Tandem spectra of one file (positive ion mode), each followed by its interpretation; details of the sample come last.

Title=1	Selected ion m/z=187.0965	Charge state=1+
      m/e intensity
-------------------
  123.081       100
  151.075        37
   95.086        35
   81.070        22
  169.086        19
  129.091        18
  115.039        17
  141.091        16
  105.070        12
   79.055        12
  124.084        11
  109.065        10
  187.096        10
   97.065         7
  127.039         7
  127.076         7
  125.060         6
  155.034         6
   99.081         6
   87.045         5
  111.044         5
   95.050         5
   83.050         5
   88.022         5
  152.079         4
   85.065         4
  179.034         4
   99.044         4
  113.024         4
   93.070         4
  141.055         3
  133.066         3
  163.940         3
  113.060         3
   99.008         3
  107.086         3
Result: Likely formula C9H14O4 ([M+H]+, ion C9H15O4+). Retention time: 1.5 min.
Fragment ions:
- 79.055 = C6H7+
- 81.070 = C6H9+
- 83.050 = C5H7O+
- 85.065 = C5H9O+
- 87.045 = C4H7O2+
- 95.050 = C6H7O+ (loss of C3H8O3)
- 95.086 = C7H11+ (loss of C2H4O4)
- 97.065 = C6H9O+ (loss of C3H6O3)
- 99.081 = C6H11O+ (loss of C3H4O3)
- 105.070 = C8H9+ (loss of CH6O4)
- 109.065 = C7H9O+ (loss of C2H6O3)
- 111.044 = C6H7O2+ (loss of C3H8O2)
- 115.039 = C5H7O3+ (loss of C4H8O)
- 125.060 = C7H9O2+ (loss of C2H6O2)
- 127.039 = C6H7O3+ (loss of C3H8O)
- 127.076 = C7H11O2+ (loss of C2H4O2)
- 129.091 = C7H13O2+ (loss of C2H2O2)
- 141.091 = C8H13O2+ (loss of CH2O2)
- 151.075 = C9H11O2+ (loss of 2 H2O)
- 169.086 = C9H13O3+ (loss of H2O)
- 187.096 = precursor

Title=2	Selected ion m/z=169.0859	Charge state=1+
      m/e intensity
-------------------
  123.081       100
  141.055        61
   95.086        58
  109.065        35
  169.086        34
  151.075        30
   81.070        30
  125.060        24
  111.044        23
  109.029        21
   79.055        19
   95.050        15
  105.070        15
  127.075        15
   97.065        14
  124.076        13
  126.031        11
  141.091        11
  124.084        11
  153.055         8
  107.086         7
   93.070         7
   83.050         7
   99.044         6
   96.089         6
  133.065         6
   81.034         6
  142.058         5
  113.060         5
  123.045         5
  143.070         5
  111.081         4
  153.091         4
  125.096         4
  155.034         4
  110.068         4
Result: The ion is C9H13O3+. Retention time: 1.5 min.
Fragment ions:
- 79.055 = C6H7+ (loss of C3H6O3)
- 81.034 = C5H5O+ (loss of C4H8O2)
- 81.070 = C6H9+ (loss of C3H4O3)
- 83.050 = C5H7O+ (loss of C4H6O2)
- 93.070 = C7H9+ (loss of C2H4O3)
- 95.050 = C6H7O+ (loss of C3H6O2)
- 95.086 = C7H11+ (loss of C2H2O3)
- 97.065 = C6H9O+ (loss of C3H4O2)
- 99.044 = C5H7O2+ (loss of C4H6O)
- 105.070 = C8H9+ (loss of CH2O2 + H2O)
- 107.086 = C8H11+ (loss of CH2O3)
- 109.029 = C6H5O2+ (loss of C3H8O)
- 109.065 = C7H9O+ (loss of C2H4O2)
- 111.044 = C6H7O2+ (loss of C3H6O)
- 111.081 = C7H11O+ (loss of C2H2O2)
- 113.060 = C6H9O2+ (loss of C3H4O)
- 123.045 = C7H7O2+ (loss of C2H6O)
- 125.060 = C7H9O2+ (loss of C2H4O)
- 126.031 = C6H6O3+•
- 127.075 = C7H11O2+ (loss of C2H2O)
- 133.065 = C9H9O+ (loss of 2 H2O)
- 141.055 = C7H9O3+ (loss of C2H4)
- 141.091 = C8H13O2+ (loss of CO)
- 143.070 = C7H11O3+ (loss of C2H2)
- 151.075 = C9H11O2+ (loss of H2O)
- 153.055 = C8H9O3+ (loss of CH4)
- 169.086 = precursor

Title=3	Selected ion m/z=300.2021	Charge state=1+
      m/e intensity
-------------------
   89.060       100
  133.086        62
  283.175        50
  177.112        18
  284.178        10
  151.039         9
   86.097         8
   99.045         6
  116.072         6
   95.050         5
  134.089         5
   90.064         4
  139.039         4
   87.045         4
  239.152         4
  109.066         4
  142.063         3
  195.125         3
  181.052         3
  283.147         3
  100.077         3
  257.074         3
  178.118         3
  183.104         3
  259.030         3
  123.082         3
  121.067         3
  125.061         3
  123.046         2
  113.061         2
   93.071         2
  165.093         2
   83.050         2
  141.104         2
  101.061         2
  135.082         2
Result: Best structure, with high confidence: Hexaethylene glycol, OCCOCCOCCOCCOCCOCCO (C12H26O7, [M+NH4]+). Likely class: Organooxygen compounds. Retention time: 1.5 min.
Candidates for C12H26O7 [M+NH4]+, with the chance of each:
- Hexaethylene glycol, OCCOCCOCCOCCOCCOCCO, p=90%
- not listed, p=10%
Fragment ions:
- 89.060 = C4H9O2+ (piece *CCOCCO)
- 95.050 = C6H7O+
- 99.045 = C5H7O2+
- 133.086 = C6H13O3+ (piece *CCOCCOCCO)
- 139.039 = C7H7O3+
- 283.175 = C12H27O7+ (loss of NH3)

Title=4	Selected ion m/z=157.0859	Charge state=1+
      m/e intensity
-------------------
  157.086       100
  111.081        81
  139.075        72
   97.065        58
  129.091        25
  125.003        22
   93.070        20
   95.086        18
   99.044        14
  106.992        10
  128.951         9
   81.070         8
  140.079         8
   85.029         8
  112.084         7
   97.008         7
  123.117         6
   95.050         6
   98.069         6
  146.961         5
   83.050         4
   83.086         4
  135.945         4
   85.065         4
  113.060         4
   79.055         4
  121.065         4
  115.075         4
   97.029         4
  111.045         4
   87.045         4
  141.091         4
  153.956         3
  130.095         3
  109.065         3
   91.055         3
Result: Likely formula C8H12O3 ([M+H]+, ion C8H13O3+). Retention time: 1.6 min.
Candidates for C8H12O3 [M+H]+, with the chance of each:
- 5-(3-oxobutyl)oxolan-2-one, CC(=O)CCC1CCC(=O)O1, p=15%
- 6-(2-oxopropyl)oxan-2-one, CC(=O)CC1CCCC(=O)O1, p=6%
- not listed, p=79%
Fragment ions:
- 79.055 = C6H7+ (loss of C2H6O3)
- 81.070 = C6H9+ (loss of C2H4O3)
- 83.050 = C5H7O+ (loss of C3H6O2)
- 83.086 = C6H11+ (loss of C2H2O3)
- 85.029 = C4H5O2+ (loss of C4H8O)
- 85.065 = C5H9O+ (loss of C3H4O2)
- 87.045 = C4H7O2+ (loss of C4H6O)
- 93.070 = C7H9+ (loss of CH2O2 + H2O)
- 95.050 = C6H7O+ (loss of C2H6O2)
- 95.086 = C7H11+ (loss of CH2O3)
- 97.029 = C5H5O2+ (loss of C3H8O)
- 97.065 = C6H9O+ (loss of C2H4O2)
- 99.044 = C5H7O2+ (loss of C3H6O)
- 111.045 = C6H7O2+ (loss of C2H6O)
- 111.081 = C7H11O+ (loss of CH2O2)
- 113.060 = C6H9O2+ (loss of C2H4O)
- 115.075 = C6H11O2+ (loss of C2H2O)
- 121.065 = C8H9O+ (loss of 2 H2O)
- 129.091 = C7H13O2+ (loss of CO)
- 139.075 = C8H11O2+ (loss of H2O)
- 157.086 = precursor

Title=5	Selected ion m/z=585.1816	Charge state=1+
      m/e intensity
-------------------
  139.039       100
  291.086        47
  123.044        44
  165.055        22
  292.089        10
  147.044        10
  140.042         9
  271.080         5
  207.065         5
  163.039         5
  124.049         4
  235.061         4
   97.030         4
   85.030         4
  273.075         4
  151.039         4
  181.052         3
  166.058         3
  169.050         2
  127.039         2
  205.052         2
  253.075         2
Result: The ion is C26H33O15+. Likely class: Flavonoids. Retention time: 1.6 min.
Fragment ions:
- 123.044 = C7H7O2+
- 139.039 = C7H7O3+
- 147.044 = C9H7O2+
- 163.039 = C9H7O3+
- 165.055 = C9H9O3+
- 207.065 = C11H11O4+
- 235.061 = C12H11O5+
- 271.080 = C12H15O7+
- 291.086 = C15H15O6+

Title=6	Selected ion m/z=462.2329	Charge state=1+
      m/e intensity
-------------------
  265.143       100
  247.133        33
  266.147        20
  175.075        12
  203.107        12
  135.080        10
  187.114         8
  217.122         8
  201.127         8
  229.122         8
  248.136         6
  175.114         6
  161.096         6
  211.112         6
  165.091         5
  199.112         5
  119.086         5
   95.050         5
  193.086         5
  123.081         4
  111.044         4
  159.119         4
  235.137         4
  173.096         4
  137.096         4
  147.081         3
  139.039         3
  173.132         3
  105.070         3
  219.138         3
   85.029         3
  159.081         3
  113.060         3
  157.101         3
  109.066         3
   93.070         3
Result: Likely formula C21H32O10 ([M+NH4]+, ion C21H36NO10+). Likely class: Prenol lipids. Retention time: 1.6 min.
Candidates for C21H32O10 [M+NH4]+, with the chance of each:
- dihydrophaseic acid 4-O-glucoside, CC(C=CC1(O)C2(C)COC1(C)CC(OC1OC(CO)C(O)C(O)C1O)C2)=CC(=O)O, p=28%
- CC1C2(OC3OC(CO)C(O)C(O)C3O)CC34CC(=O)OC3(CC(O)C4C)C1(C)CO2, p=5%
- not listed, p=67%
Fragment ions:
- 95.050 = C6H7O+
- 119.086 = C9H11+
- 135.080 = C9H11O+
- 161.096 = C11H13O+
- 165.091 = C10H13O2+
- 175.075 = C11H11O2+
- 193.086 = C11H13O3+
- 199.112 = C14H15O+
- 201.127 = C14H17O+
- 203.107 = C13H15O2+
- 211.112 = C15H15O+
- 217.122 = C14H17O2+
- 229.122 = C15H17O2+
- 247.133 = C15H19O3+
- 265.143 = C15H21O4+

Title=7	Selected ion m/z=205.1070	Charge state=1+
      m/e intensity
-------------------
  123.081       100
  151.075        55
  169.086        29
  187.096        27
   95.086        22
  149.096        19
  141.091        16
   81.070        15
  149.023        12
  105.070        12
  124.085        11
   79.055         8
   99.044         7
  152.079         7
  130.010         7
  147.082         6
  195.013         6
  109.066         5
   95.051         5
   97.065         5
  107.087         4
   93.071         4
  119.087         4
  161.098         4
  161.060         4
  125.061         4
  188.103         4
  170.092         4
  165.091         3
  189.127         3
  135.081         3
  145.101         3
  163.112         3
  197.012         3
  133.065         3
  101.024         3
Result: Likely formula C9H16O5 ([M+H]+, ion C9H17O5+). Retention time: 1.6 min.
Fragment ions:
- 79.055 = C6H7+
- 81.070 = C6H9+
- 95.086 = C7H11+
- 97.065 = C6H9O+
- 99.044 = C5H7O2+
- 105.070 = C8H9+
- 141.091 = C8H13O2+ (loss of CH2O2 + H2O)
- 151.075 = C9H11O2+ (loss of 3 H2O)
- 169.086 = C9H13O3+ (loss of 2 H2O)
- 187.096 = C9H15O4+ (loss of H2O)

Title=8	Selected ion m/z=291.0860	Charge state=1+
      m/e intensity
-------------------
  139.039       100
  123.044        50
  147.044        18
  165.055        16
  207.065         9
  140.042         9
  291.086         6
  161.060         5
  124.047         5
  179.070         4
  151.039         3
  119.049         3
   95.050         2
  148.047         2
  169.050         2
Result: Level 2: epicatechin | C15H14O6 | [M+H]+ | Oc1cc(O)c2c(c1)OC(c1ccc(O)c(O)c1)C(O)C2 The isomer 3`,4,4`,5,7-Pentahydroxyflavan (Oc1cc(O)c2c(c1)OC(c1ccc(O)c(O)c1)CC2O) fits about as well. Belongs to Phenylpropanoids and polyketides / Flavonoids. Co-elutes with scan 5, which gives this ion as a fragment: possibly formed in the source. Retention time: 1.6 min.
Fragment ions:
- 95.050 = C6H7O+
- 119.049 = C8H7O+
- 123.044 = C7H7O2+
- 139.039 = C7H7O3+
- 147.044 = C9H7O2+
- 151.039 = C8H7O3+
- 161.060 = C10H9O2+
- 165.055 = C9H9O3+
- 169.050 = C8H9O4+
- 179.070 = C10H11O3+
- 207.065 = C11H11O4+ (loss of C4H4O2)
- 291.086 = precursor

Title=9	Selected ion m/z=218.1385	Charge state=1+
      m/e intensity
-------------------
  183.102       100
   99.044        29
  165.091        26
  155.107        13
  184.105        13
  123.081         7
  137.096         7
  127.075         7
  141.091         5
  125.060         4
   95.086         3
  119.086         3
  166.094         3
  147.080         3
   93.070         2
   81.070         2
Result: Likely formula C10H16O4 ([M+NH4]+, ion C10H20NO4+). Retention time: 1.6 min.
Candidates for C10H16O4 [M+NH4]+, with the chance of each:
- 6,9-dioxo-decanoic acid, CC(=O)CCC(=O)CCCCC(=O)O, p=18%
- not listed, p=82%
Fragment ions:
- 99.044 = C5H7O2+
- 125.060 = C7H9O2+ (loss of C3H11NO2)
- 127.075 = C7H11O2+ (loss of C3H9NO2)
- 137.096 = C9H13O+ (loss of CH7NO3)
- 141.091 = C8H13O2+ (loss of C2H7NO2)
- 155.107 = C9H15O2+ (loss of CH5NO2)
- 165.091 = C10H13O2+ (loss of 2 H2O + NH3)
- 183.102 = C10H15O3+ (loss of H2O + NH3)

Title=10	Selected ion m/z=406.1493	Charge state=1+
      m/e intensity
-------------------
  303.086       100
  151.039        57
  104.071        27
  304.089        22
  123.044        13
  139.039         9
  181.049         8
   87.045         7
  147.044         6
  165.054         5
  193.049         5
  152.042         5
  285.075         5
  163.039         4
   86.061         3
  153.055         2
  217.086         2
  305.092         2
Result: Likely formula C20H23NO8 ([M+H]+, ion C20H24NO8+). Likely class: Flavonoids. Retention time: 1.6 min.
Candidates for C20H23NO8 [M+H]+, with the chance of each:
- O=C(O)CCCNCc1c(O)cc(O)c2c1OC(c1ccc(O)c(O)c1)C(O)C2 (in silico), p=20%
- not listed, p=80%
Fragment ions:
- 87.045 = C4H7O2+
- 104.071 = C4H10NO2+
- 123.044 = C7H7O2+
- 139.039 = C7H7O3+
- 147.044 = C9H7O2+
- 151.039 = C8H7O3+
- 165.054 = C9H9O3+
- 181.049 = C9H9O4+
- 193.049 = C10H9O4+
- 285.075 = C16H13O5+
- 303.086 = C16H15O6+

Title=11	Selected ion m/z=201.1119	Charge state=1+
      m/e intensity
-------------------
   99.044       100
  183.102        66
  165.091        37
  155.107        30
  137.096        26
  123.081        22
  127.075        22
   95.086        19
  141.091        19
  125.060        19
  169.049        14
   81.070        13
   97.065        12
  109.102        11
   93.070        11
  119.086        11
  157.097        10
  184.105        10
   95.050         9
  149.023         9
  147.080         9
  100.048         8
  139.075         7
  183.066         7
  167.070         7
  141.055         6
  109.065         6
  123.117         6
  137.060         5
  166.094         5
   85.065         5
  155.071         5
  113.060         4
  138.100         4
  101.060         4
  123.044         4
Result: The ion is C10H17O4+. Retention time: 1.6 min.
Fragment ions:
- 81.070 = C6H9+
- 85.065 = C5H9O+
- 93.070 = C7H9+
- 95.050 = C6H7O+
- 95.086 = C7H11+
- 97.065 = C6H9O+
- 99.044 = C5H7O2+
- 109.065 = C7H9O+ (loss of C3H8O3)
- 109.102 = C8H13+ (loss of C2H4O4)
- 113.060 = C6H9O2+ (loss of C4H8O2)
- 119.086 = C9H11+ (loss of CH6O4)
- 123.117 = C9H15+ (loss of CH2O4)
- 125.060 = C7H9O2+ (loss of C3H8O2)
- 127.075 = C7H11O2+ (loss of C3H6O2)
- 137.060 = C8H9O2+ (loss of C2H8O2)
- 137.096 = C9H13O+ (loss of CH2O2 + H2O)
- 139.075 = C8H11O2+ (loss of C2H6O2)
- 141.055 = C7H9O3+ (loss of C3H8O)
- 141.091 = C8H13O2+ (loss of C2H4O2)
- 147.080 = C10H11O+ (loss of 3 H2O)
- 155.071 = C8H11O3+ (loss of C2H6O)
- 155.107 = C9H15O2+ (loss of CH2O2)
- 165.091 = C10H13O2+ (loss of 2 H2O)
- 167.070 = C9H11O3+ (loss of CH6O)
- 183.102 = C10H15O3+ (loss of H2O)

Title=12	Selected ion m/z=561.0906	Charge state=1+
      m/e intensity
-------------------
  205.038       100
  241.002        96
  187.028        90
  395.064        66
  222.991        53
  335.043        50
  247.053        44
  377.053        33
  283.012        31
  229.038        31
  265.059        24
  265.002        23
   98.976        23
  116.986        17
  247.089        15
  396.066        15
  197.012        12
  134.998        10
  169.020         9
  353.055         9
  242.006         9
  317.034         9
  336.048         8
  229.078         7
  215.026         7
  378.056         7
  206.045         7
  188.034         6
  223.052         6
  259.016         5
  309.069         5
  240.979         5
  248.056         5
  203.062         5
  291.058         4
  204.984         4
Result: Unassigned. Retention time: 1.6 min.

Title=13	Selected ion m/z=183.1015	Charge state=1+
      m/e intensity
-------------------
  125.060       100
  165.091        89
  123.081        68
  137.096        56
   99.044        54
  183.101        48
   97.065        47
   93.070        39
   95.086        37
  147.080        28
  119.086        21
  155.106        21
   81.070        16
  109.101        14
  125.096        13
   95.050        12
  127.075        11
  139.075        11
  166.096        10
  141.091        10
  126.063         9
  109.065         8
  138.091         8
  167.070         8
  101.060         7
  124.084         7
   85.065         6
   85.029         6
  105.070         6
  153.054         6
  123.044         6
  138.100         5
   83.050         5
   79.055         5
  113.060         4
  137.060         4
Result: The ion is C10H15O3+. Retention time: 1.6 min.
Fragment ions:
- 79.055 = C6H7+
- 81.070 = C6H9+
- 83.050 = C5H7O+
- 85.029 = C4H5O2+ (loss of C6H10O)
- 85.065 = C5H9O+ (loss of C5H6O2)
- 93.070 = C7H9+ (loss of C3H6O3)
- 95.050 = C6H7O+ (loss of C4H8O2)
- 95.086 = C7H11+ (loss of C3H4O3)
- 97.065 = C6H9O+ (loss of C4H6O2)
- 99.044 = C5H7O2+ (loss of C5H8O)
- 101.060 = C5H9O2+ (loss of C5H6O)
- 105.070 = C8H9+ (loss of C2H6O3)
- 109.065 = C7H9O+ (loss of C3H6O2)
- 109.101 = C8H13+ (loss of C2H2O3)
- 113.060 = C6H9O2+ (loss of C4H6O)
- 119.086 = C9H11+ (loss of CH2O2 + H2O)
- 123.044 = C7H7O2+ (loss of C3H8O)
- 125.060 = C7H9O2+ (loss of C3H6O)
- 127.075 = C7H11O2+ (loss of C3H4O)
- 137.060 = C8H9O2+ (loss of C2H6O)
- 137.096 = C9H13O+ (loss of CH2O2)
- 139.075 = C8H11O2+ (loss of C2H4O)
- 141.091 = C8H13O2+ (loss of C2H2O)
- 147.080 = C10H11O+ (loss of 2 H2O)
- 153.054 = C8H9O3+ (loss of C2H6)
- 155.106 = C9H15O2+ (loss of CO)
- 165.091 = C10H13O2+ (loss of H2O)
- 167.070 = C9H11O3+ (loss of CH4)
- 183.101 = precursor

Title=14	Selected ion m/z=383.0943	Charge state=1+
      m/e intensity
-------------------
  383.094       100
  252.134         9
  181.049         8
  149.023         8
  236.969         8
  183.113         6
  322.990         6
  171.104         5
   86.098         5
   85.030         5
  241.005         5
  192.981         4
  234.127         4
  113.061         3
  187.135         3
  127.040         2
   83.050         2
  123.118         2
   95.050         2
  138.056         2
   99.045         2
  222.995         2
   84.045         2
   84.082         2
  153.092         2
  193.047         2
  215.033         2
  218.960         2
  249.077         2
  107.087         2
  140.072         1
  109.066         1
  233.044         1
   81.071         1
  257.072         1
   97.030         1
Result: No annotation. Retention time: 1.6 min.

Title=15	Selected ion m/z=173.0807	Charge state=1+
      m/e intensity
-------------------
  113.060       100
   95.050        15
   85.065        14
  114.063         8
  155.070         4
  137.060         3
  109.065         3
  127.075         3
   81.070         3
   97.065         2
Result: Likely formula C8H12O4 ([M+H]+, ion C8H13O4+). Retention time: 1.7 min.
Fragment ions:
- 85.065 = C5H9O+ (loss of C3H4O3)
- 95.050 = C6H7O+ (loss of C2H6O3)
- 113.060 = C6H9O2+ (loss of C2H4O2)

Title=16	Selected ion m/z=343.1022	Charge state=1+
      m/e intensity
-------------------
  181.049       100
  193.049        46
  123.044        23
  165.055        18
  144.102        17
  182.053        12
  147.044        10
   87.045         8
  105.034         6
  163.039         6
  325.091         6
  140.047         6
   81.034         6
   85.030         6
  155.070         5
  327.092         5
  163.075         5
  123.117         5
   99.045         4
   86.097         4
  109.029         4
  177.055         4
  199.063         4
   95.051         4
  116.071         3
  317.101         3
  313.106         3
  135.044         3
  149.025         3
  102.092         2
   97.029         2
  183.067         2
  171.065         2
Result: The ion is C15H19O9+. Retention time: 1.7 min.
Fragment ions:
- 81.034 = C5H5O+
- 99.045 = C5H7O2+
- 105.034 = C7H5O+
- 109.029 = C6H5O2+
- 123.044 = C7H7O2+
- 123.117 = C9H15+
- 147.044 = C9H7O2+
- 155.070 = C8H11O3+
- 163.039 = C9H7O3+
- 163.075 = C10H11O2+
- 165.055 = C9H9O3+
- 181.049 = C9H9O4+
- 193.049 = C10H9O4+
- 325.091 = C15H17O8+ (loss of H2O)

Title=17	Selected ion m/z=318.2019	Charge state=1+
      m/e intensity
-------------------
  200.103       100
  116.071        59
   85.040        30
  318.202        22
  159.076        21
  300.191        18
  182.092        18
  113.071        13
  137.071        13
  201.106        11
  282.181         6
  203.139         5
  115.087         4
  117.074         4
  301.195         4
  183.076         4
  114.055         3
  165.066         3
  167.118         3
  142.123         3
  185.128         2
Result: Ion formula probably C14H28N3O5+. Retention time: 1.7 min.
Fragment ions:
- 85.040 = C3H5N2O+
- 113.071 = C5H9N2O+
- 115.087 = C5H11N2O+
- 116.071 = C5H10NO2+
- 137.071 = C7H9N2O+
- 159.076 = C6H11N2O3+
- 200.103 = C8H14N3O3+
- 203.139 = C9H19N2O3+
- 282.181 = C14H24N3O3+ (loss of 2 H2O)
- 300.191 = C14H26N3O4+ (loss of H2O)
- 318.202 = precursor

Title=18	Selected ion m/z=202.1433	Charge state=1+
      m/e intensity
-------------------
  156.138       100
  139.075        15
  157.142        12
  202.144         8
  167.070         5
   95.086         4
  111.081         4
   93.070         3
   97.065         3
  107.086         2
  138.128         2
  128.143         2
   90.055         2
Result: Likely formula C10H19NO3 ([M+H]+, ion C10H20NO3+). Likely class: Carboxylic acids and derivatives. Retention time: 1.7 min.
Fragment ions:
- 95.086 = C7H11+
- 139.075 = C8H11O2+ (loss of C2H9NO)
- 156.138 = C9H18NO+ (loss of CH2O2)
- 202.144 = precursor

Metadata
Species named by the depositors: Bike
Mass spectrometer: Q Exactive
Study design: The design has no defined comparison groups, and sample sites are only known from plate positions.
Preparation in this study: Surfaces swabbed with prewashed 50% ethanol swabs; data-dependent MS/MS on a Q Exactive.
Extract: 50% ethanol swab
Setting: bike and helmet surfaces
Material: swab of bike, helmet or lock surface
Title: Wide MS Course Human Habitat Group 1
Accession: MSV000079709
